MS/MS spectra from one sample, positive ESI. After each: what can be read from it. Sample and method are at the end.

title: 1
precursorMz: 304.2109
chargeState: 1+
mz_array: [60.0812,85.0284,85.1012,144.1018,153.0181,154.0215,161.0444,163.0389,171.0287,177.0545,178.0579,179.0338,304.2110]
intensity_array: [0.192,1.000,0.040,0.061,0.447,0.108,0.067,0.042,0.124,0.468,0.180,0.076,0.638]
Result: CAR 8:0;O, C15H29NO5, [M+H]+; acylcarnitine by its class-specific fragments. It comes off at 3.5 min.
Assigned peaks: 304.2110 = C15H30NO5+ (precursor) | 161.0444 = C6H9O5+ (loss of C9H21N) | 144.1018 = C7H14NO2+ (loss of C8H16O3) | 85.1012 = C6H13+ | 85.0284 = C4H5O2+ | 60.0812 = C3H10N+

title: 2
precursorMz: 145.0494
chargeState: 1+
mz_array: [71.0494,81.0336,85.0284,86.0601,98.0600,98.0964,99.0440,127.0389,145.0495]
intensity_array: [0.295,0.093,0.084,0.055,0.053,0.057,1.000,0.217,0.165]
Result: The ion is C6H9O4+. It comes off at 1.7 min.
Assigned peaks: 145.0495 = C6H9O4+ (precursor) | 127.0389 = C6H7O3+ (loss of H2O) | 99.0440 = C5H7O2+ (loss of CH2O2) | 85.0284 = C4H5O2+ (loss of C2H4O2) | 81.0336 = C5H5O+ (loss of CH2O2 + H2O) | 71.0494 = C4H7O+ (loss of C2H2O3)

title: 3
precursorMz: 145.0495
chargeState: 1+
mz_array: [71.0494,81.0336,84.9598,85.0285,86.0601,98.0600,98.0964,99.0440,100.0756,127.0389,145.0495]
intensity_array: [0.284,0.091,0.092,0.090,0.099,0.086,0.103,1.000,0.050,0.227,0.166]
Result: The ion is C6H9O4+. It comes off at 2.7 min.
Assigned peaks: 145.0495 = C6H9O4+ (precursor) | 127.0389 = C6H7O3+ (loss of H2O) | 99.0440 = C5H7O2+ (loss of CH2O2) | 85.0285 = C4H5O2+ (loss of C2H4O2) | 81.0336 = C5H5O+ (loss of CH2O2 + H2O) | 71.0494 = C4H7O+ (loss of C2H2O3)

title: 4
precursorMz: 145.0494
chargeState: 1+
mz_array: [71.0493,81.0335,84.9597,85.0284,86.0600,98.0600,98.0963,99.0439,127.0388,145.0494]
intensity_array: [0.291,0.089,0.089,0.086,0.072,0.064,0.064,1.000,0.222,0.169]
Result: The ion is C6H9O4+. It comes off at 1.2 min.
Assigned peaks: 145.0494 = C6H9O4+ (precursor) | 127.0388 = C6H7O3+ (loss of H2O) | 99.0439 = C5H7O2+ (loss of CH2O2) | 85.0284 = C4H5O2+ (loss of C2H4O2) | 81.0335 = C5H5O+ (loss of CH2O2 + H2O) | 71.0493 = C4H7O+ (loss of C2H2O3)

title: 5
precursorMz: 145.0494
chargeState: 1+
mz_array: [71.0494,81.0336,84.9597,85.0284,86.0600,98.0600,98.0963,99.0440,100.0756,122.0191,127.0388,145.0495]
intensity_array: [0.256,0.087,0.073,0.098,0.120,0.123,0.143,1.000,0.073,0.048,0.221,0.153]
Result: The ion is C6H9O4+. It comes off at 3.2 min.
Assigned peaks: 145.0495 = C6H9O4+ (precursor) | 127.0388 = C6H7O3+ (loss of H2O) | 99.0440 = C5H7O2+ (loss of CH2O2) | 85.0284 = C4H5O2+ (loss of C2H4O2) | 81.0336 = C5H5O+ (loss of CH2O2 + H2O) | 71.0494 = C4H7O+ (loss of C2H2O3)

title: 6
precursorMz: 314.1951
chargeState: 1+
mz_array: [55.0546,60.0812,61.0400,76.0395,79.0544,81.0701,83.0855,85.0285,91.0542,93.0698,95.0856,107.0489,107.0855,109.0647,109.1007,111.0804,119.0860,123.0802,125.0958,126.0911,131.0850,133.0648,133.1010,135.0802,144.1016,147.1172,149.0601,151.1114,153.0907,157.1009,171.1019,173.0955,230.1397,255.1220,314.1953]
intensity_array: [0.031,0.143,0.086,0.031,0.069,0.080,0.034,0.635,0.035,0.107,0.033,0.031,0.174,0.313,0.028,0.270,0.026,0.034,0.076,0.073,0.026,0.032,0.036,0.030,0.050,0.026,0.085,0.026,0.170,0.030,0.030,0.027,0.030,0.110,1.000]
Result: Lipid: CAR 9:2;O (C16H27NO5, [M+H]+). It comes off at 3.3 min.
Assigned peaks: 314.1953 = C16H28NO5+ (precursor) | 255.1220 = C13H19O5+ (loss of C3H9N) | 230.1397 = C11H20NO4+ (loss of C5H8O) | 171.1019 = C9H15O3+ (loss of C7H13NO2) | 157.1009 = C12H13+ (loss of C4H15NO5) | 153.0907 = C9H13O2+ (loss of C7H15NO3) | 151.1114 = C10H15O+ (loss of C6H13NO4) | 149.0601 = C9H9O2+ (loss of C7H19NO3) | 147.1172 = C11H15+ (loss of C5H13NO5) | 144.1016 = C7H14NO2+ (loss of C9H14O3) | 135.0802 = C9H11O+ (loss of C7H17NO4) | 133.1010 = C10H13+ (loss of C6H15NO5) | 133.0648 = C9H9O+ (loss of C7H19NO4) | 131.0850 = C10H11+ (loss of C6H17NO5) | 126.0911 = C7H12NO+ (loss of C9H16O4) | 125.0958 = C8H13O+ (loss of C8H15NO4) | 123.0802 = C8H11O+ (loss of C8H17NO4) | 119.0860 = C9H11+ (loss of C7H17NO5) | 111.0804 = C7H11O+ | 109.1007 = C8H13+ | 109.0647 = C7H9O+ | 107.0855 = C8H11+ | 107.0489 = C7H7O+ | 95.0856 = C7H11+ | 93.0698 = C7H9+ | 91.0542 = C7H7+ | 85.0285 = C4H5O2+ | 83.0855 = C6H11+ | 81.0701 = C6H9+ | 79.0544 = C6H7+ | 76.0395 = C2H6NO2+ | 60.0812 = C3H10N+ | 55.0546 = C4H7+

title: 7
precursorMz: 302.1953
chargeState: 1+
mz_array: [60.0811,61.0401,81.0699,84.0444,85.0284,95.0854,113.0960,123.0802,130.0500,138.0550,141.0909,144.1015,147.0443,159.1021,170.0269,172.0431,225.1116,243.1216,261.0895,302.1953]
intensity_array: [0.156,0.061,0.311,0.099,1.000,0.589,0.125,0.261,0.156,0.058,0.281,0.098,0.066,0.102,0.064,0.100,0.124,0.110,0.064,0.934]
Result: [M+H]+ of CAR 8:1;O, C15H27NO5 (rule-based lipid annotation). It comes off at 1.8 min.
Assigned peaks: 302.1953 = C15H28NO5+ (precursor) | 243.1216 = C12H19O5+ (loss of C3H9N) | 225.1116 = C12H17O4+ (loss of C3H11NO) | 159.1021 = C8H15O3+ (loss of C7H13NO2) | 147.0443 = C9H7O2+ (loss of C6H21NO3) | 144.1015 = C7H14NO2+ (loss of C8H14O3) | 141.0909 = C8H13O2+ (loss of C7H15NO3) | 138.0550 = C7H8NO2+ (loss of C8H20O3) | 130.0500 = C5H8NO3+ (loss of C10H20O2) | 123.0802 = C8H11O+ (loss of C7H17NO4) | 113.0960 = C7H13O+ (loss of C8H15NO4) | 95.0854 = C7H11+ | 85.0284 = C4H5O2+ | 84.0444 = C4H6NO+ | 81.0699 = C6H9+ | 60.0811 = C3H10N+

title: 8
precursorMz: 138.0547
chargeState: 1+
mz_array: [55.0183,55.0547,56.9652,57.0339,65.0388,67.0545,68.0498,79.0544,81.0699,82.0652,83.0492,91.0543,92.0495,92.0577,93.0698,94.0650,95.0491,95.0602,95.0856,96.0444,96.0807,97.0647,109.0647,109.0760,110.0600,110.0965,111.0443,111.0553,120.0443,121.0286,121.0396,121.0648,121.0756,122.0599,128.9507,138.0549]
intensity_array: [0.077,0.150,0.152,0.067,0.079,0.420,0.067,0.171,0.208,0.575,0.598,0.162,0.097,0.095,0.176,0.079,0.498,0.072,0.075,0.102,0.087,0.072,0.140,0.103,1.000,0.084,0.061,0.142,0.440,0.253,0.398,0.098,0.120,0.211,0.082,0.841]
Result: The ion is C7H8NO2+. It comes off at 1.8 min.
Assigned peaks: 138.0549 = C7H8NO2+ (precursor) | 121.0286 = C7H5O2+ (loss of NH3) | 120.0443 = C7H6NO+ (loss of H2O) | 111.0443 = C6H7O2+ (loss of HCN) | 110.0600 = C6H8NO+ (loss of CO) | 96.0444 = C5H6NO+ (loss of C2H2O) | 95.0491 = C6H7O+ (loss of HNCO) | 94.0650 = C6H8N+ (loss of CO2) | 92.0495 = C6H6N+ (loss of CH2O2) | 83.0492 = C5H7O+ (loss of C2HNO) | 82.0652 = C5H8N+ (loss of C2O2) | 79.0544 = C6H7+ (loss of CHNO2) | 68.0498 = C4H6N+ (loss of C3H2O2) | 67.0545 = C5H7+ (loss of C2HNO2) | 65.0388 = C5H5+ (loss of C2H3NO2) | 57.0339 = C3H5O+ (loss of C4H3NO) | 55.0547 = C4H7+ (loss of C3HNO2) | 55.0183 = C3H3O+ (loss of C4H5NO)

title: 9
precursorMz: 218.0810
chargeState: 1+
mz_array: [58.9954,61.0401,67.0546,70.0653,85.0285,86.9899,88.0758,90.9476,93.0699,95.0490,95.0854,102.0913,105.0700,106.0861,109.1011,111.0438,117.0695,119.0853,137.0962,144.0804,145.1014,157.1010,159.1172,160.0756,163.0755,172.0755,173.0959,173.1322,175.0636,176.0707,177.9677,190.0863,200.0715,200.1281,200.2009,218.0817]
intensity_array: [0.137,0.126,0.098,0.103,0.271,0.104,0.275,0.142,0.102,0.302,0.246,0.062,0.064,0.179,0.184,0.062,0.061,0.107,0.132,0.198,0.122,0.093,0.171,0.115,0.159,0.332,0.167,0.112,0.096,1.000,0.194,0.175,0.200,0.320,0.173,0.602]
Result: The ion is C12H12NO3+. It comes off at 3.4 min.
Assigned peaks: 218.0817 = C12H12NO3+ (precursor) | 200.0715 = C12H10NO2+ (loss of H2O) | 190.0863 = C11H12NO2+ (loss of CO) | 176.0707 = C10H10NO2+ (loss of C2H2O) | 172.0755 = C11H10NO+ (loss of CH2O2) | 163.0755 = C10H11O2+ (loss of C2HNO) | 160.0756 = C10H10NO+ (loss of C2H2O2) | 144.0804 = C10H10N+ (loss of C2H2O3) | 119.0853 = C9H11+ (loss of C3HNO3) | 117.0695 = C9H9+ (loss of C3H3NO3) | 111.0438 = C6H7O2+ (loss of C6H5NO) | 105.0700 = C8H9+ (loss of C4H3NO3) | 95.0490 = C6H7O+ (loss of C6H5NO2) | 93.0699 = C7H9+ (loss of C5H3NO3) | 85.0285 = C4H5O2+ (loss of C8H7NO) | 70.0653 = C4H8N+ (loss of C8H4O3) | 67.0546 = C5H7+ (loss of C7H5NO3)

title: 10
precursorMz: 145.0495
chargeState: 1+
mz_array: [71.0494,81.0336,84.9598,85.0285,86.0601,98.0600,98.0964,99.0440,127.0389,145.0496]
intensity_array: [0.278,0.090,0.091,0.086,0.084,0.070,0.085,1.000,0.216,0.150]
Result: The ion is C6H9O4+. It comes off at 2.2 min.
Assigned peaks: 145.0496 = C6H9O4+ (precursor) | 127.0389 = C6H7O3+ (loss of H2O) | 99.0440 = C5H7O2+ (loss of CH2O2) | 85.0285 = C4H5O2+ (loss of C2H4O2) | 81.0336 = C5H5O+ (loss of CH2O2 + H2O) | 71.0494 = C4H7O+ (loss of C2H2O3)

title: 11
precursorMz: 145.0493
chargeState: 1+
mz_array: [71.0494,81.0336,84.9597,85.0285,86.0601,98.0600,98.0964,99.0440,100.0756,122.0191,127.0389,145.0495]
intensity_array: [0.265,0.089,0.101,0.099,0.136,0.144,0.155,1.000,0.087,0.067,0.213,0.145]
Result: The ion is C6H9O4+. It comes off at 3.8 min.
Assigned peaks: 145.0495 = C6H9O4+ (precursor) | 127.0389 = C6H7O3+ (loss of H2O) | 99.0440 = C5H7O2+ (loss of CH2O2) | 85.0285 = C4H5O2+ (loss of C2H4O2) | 81.0336 = C5H5O+ (loss of CH2O2 + H2O) | 71.0494 = C4H7O+ (loss of C2H2O3)

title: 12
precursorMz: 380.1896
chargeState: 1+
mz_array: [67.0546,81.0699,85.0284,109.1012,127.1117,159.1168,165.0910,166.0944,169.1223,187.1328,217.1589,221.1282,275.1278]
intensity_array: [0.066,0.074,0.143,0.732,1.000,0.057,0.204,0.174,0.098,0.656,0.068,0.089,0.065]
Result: Ion C16H30NO9+, likely [M+NH4]+ of C16H26O9; structure open. It comes off at 3.6 min.
Assigned peaks: 217.1589 = C15H21O+ (loss of CH9NO8) | 187.1328 = C10H19O3+ (loss of C6H11NO6) | 169.1223 = C10H17O2+ | 165.0910 = C10H13O2+ | 159.1168 = C12H15+ | 127.1117 = C8H15O+ | 109.1012 = C8H13+ | 85.0284 = C4H5O2+ | 81.0699 = C6H9+ | 67.0546 = C5H7+

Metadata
Organism or sample type: Homo sapiens
Instrument: Q Exactive
Material: urine
Clinical group: type 1 diabetes, overweight
Method: C18 RP-UHPLC, positive mode, Q Exactive
Project: IIN - Seed Urine Data
